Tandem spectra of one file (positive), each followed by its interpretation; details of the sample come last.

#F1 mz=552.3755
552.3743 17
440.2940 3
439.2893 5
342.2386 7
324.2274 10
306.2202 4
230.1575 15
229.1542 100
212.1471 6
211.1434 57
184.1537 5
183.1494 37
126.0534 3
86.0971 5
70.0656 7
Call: Likely formula C28H49N5O6 ([M+H]+, ion C28H50N5O6+). Class: Carboxylic acids and derivatives. Confidence 0.97. Retention time: 270 s.
Peak assignments: 552.3743: precursor | 439.2893: C22H39N4O5+ | 342.2386: C17H32N3O4+ | 324.2274: C17H30N3O3+ | 229.1542: C11H21N2O3+ | 211.1434: C11H19N2O2+ | 183.1494: C10H19N2O+ | 86.0971: C5H12N+ | 70.0656: C4H8N+
Possible structures for C28H49N5O6 [M+H]+ (probability): CC(C)CC(N)C(=O)N1CCCC1C(=O)NC(CC(C)C)C(=O)N1CCCC1C(=O)NC(CC(C)C)C(=O)O: 33% | CCC(C)C(N)C(=O)N1CCCC1C(=O)NC(C(=O)N1CCCC1C(=O)NC(C(=O)O)C(C)CC)C(C)CC (in silico): 10% | other: 57%

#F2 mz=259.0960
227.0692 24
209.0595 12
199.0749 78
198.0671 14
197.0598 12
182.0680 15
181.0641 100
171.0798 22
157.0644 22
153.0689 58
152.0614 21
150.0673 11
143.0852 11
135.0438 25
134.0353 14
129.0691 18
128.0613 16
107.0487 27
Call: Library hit: Isorhapontigenin; C15H14O4; [M+H]+; COc1cc(C=Cc2cc(O)cc(O)c2)ccc1O. Ambiguous: Rhapontigenin (COc1ccc(C=Cc2cc(O)cc(O)c2)cc1O) fits too. Belongs to Phenylpropanoids and polyketides > Stilbenes. Retention time: 266 s.
Peak assignments: 227.0692: C14H11O3+ (loss of CH4O) | 209.0595: C14H9O2+ (loss of CH6O2) | 199.0749: C13H11O2+ (loss of C2H4O2) | 198.0671: C13H10O2+• | 197.0598: C13H9O2+ (loss of C2H6O2) | 181.0641: C13H9O+ (loss of C2H6O3) | 171.0798: C12H11O+ (loss of C3H4O3) | 157.0644: C11H9O+ | 153.0689: C12H9+ | 152.0614: C12H8+• | 150.0673: C9H10O2+• | 135.0438: C8H7O2+ | 134.0353: C8H6O2+• | 129.0691: C10H9+ | 128.0613: C10H8+• | 107.0487: C7H7O+

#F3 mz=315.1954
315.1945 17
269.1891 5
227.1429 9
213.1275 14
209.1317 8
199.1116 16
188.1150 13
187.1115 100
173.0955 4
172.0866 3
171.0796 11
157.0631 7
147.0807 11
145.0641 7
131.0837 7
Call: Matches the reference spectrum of 1,4a-dimethyl-9-oxo-7-propan-2-yl-3,4,10,10a-tetrahydro-2H-phenanthrene-1-carboxylic acid. Formula C20H26O3, ion [M+H]+, structure CC(C)c1ccc2c(c1)C(=O)CC1C(C)(C(=O)O)CCCC21C. Belongs to Lipids and lipid-like molecules > Prenol lipids. Retention time: 408 s.
Peak assignments: 315.1945: precursor | 269.1891: C19H25O+ (loss of CH2O2) | 227.1429: C16H19O+ (loss of C4H8O2) | 213.1275: C15H17O+ | 209.1317: C16H17+ | 199.1116: C14H15O+ | 187.1115: C13H15O+ | 173.0955: C12H13O+ | 171.0796: C12H11O+ | 147.0807: C10H11O+ | 145.0641: C10H9O+

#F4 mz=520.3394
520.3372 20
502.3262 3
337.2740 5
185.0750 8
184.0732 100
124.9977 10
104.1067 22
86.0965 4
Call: lysophosphatidylcholine; LPC 18:2; C26H50NO7P; [M+H]+. Double-bond position and branching are not determined. Retention time: 411 s.
Peak assignments: 520.3372: precursor | 337.2740: C21H37O3+ | 184.0732: C5H15NO4P+ | 104.1067: C5H14NO+ | 86.0965: C5H12N+

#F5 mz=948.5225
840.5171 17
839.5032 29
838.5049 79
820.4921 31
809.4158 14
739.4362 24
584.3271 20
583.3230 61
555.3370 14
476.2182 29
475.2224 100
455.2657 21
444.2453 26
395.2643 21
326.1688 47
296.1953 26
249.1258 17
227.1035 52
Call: No confident match or formula. Retention time: 299 s.

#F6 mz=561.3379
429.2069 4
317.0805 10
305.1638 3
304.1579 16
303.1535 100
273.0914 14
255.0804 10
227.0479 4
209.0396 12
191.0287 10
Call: Unassigned. Retention time: 405 s.

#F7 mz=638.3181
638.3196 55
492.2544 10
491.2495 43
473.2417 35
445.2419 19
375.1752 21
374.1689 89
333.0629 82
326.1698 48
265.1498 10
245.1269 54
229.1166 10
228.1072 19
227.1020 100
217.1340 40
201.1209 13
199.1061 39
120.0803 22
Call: Likely formula C33H43N5O8 ([M+H]+, ion C33H44N5O8+). Confidence 0.98. Retention time: 262 s.
Peak assignments: 638.3196: precursor | 491.2495: C24H35N4O7+ | 473.2417: C29H33N2O4+ | 445.2419: C23H33N4O5+ | 374.1689: C19H24N3O5+ | 326.1698: C15H24N3O5+ | 265.1498: C9H21N4O5+ | 245.1269: C14H17N2O2+ | 227.1020: C10H15N2O4+ | 217.1340: C13H17N2O+ | 120.0803: C8H10N+
Possible structures for C33H43N5O8 [M+H]+ (probability): CC(C)C(NC(=O)C(CCC(=O)O)NC(=O)C1CCCN1C(=O)C(N)Cc1ccccc1)C(=O)NC(Cc1ccccc1)C(=O)O (in silico): 22% | other: 78%

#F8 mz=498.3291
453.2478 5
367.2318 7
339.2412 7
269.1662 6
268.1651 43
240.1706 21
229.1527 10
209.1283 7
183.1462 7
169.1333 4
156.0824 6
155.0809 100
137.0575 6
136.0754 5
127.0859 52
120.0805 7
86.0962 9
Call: Likely formula C24H43N5O6 ([M+H]+, ion C24H44N5O6+). Class: Polypeptides. Confidence 0.95. Retention time: 242 s.
Peak assignments: 367.2318: C18H31N4O4+ | 339.2412: C22H31N2O+ | 268.1651: C13H22N3O3+ | 240.1706: C12H22N3O2+ | 209.1283: C11H17N2O2+ | 169.1333: C9H17N2O+ | 155.0809: C7H11N2O2+ | 136.0754: C8H10NO+ | 127.0859: C6H11N2O+ | 120.0805: C8H10N+ | 86.0962: C5H12N+

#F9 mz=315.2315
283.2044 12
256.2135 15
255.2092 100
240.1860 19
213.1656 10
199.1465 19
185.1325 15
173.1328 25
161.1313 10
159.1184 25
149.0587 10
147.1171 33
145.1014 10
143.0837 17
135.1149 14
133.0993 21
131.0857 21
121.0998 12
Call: Composition C21H31O2+; not identified further. Confidence 1.00. Retention time: 441 s.
Peak assignments: 283.2044: C20H27O+ (loss of CH4O) | 255.2092: C19H27+ (loss of C2H4O2) | 240.1860: C18H24+• | 199.1465: C15H19+ | 185.1325: C14H17+ | 173.1328: C13H17+ | 161.1313: C12H17+ | 149.0587: C9H9O2+ | 147.1171: C11H15+ | 145.1014: C11H13+ | 131.0857: C10H11+

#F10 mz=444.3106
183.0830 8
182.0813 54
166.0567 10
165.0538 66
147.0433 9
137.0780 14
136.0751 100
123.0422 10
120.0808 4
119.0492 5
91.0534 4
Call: C27H41NO4, seen as [M+H]+: FA 18:2 amide of tyrosine. Compound class: N-acyl amide. Retention time: 469 s.
Peak assignments: 182.0813: C9H12NO3+ | 165.0538: C9H9O3+ | 147.0433: C9H7O2+ | 136.0751: C8H10NO+ | 119.0492: C8H7O+ | 91.0534: C7H7+

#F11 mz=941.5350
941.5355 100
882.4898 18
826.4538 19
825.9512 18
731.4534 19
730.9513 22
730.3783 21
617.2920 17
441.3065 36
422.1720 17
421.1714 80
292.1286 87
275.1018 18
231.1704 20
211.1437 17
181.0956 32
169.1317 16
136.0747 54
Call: Unassigned. Retention time: 292 s.

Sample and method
Source given for the study: food metagenome
Mass spectrometer: maXis
Study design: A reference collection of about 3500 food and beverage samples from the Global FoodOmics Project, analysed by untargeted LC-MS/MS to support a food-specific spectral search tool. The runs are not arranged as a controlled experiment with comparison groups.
This injection: extract: ethanol; method: C18 RP-UHPLC, Bruker maXis Impact Q-TOF, positive mode LC-MS/MS; material: food and beverage
Title: Global Foodomics dataset 3500
MassIVE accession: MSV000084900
